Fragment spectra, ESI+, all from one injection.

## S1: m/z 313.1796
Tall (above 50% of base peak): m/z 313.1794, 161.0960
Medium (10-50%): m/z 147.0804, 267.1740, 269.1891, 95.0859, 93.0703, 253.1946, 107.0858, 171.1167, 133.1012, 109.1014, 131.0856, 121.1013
Assigned ions: 267.1740 C19H23O+, 161.0960 C11H13O+, 147.0804 C10H11O+, 107.0858 C8H11+, 95.0859 C7H11+, 93.0703 C7H9+. Composition C20H25O3+; not identified further. Estimated probability 1.00. Elutes at 368 s.

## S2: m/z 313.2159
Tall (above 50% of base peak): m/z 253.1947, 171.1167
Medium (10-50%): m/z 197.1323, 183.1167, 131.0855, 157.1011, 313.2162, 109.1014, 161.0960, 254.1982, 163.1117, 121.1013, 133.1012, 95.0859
Composition C21H29O2+; not identified further. Estimated probability 0.99. Elutes at 369 s.

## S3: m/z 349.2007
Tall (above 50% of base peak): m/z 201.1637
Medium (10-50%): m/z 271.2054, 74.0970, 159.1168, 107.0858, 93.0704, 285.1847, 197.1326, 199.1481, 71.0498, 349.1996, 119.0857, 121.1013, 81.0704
Composition C20H29O5+; not identified further. Estimated probability 1.00. Elutes at 366 s.

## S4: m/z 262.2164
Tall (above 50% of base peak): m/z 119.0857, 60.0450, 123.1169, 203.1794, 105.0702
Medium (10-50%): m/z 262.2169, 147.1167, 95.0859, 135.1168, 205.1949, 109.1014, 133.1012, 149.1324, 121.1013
Fragments: 203.1794 C15H23+, 119.0857 C9H11+, 60.0450 C2H6NO+. Composition C17H28NO+; not identified further. Estimated probability 0.99. Elutes at 368 s.

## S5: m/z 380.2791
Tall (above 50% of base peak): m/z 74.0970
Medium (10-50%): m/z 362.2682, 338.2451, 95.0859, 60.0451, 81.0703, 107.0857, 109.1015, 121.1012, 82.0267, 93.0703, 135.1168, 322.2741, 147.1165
Assigned ions: 109.1015 C8H13+, 107.0857 C8H11+, 95.0859 C7H11+, 81.0703 C6H9+, 74.0970 C4H12N+, 60.0451 C2H6NO+. Composition C22H38NO4+; not identified further. Estimated probability 1.00. Elutes at 370 s.

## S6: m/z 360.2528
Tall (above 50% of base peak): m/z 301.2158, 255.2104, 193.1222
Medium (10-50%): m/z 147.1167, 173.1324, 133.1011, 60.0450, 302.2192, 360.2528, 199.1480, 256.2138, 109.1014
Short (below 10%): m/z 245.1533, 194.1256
Composition C22H34NO3+; not identified further. Class: Prenol lipids. Estimated probability 1.00. Elutes at 372 s.

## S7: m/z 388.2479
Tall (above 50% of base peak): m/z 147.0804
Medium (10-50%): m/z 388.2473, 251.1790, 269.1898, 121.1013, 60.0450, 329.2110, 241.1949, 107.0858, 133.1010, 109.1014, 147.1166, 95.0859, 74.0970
Main product ions: 251.1790 C19H23+, 147.0804 C10H11O+. Composition C23H34NO4+; not identified further. Estimated probability 0.97. Elutes at 369 s.

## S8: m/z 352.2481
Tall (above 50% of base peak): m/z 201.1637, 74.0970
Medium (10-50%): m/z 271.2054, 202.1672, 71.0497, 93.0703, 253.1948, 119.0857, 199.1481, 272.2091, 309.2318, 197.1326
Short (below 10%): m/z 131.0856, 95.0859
Composition C20H34NO4+; not identified further. Estimated probability 1.00. Elutes at 367 s.

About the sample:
Source given for the study: environmental samples
Instrument: Q Exactive HF
Preparation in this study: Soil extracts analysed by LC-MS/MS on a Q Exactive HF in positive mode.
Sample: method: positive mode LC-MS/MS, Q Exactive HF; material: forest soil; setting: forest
Dataset: Tuebingen Forest Soil Meta-Metabolome
Keywords: Soil, Meta-Metabolome
Repository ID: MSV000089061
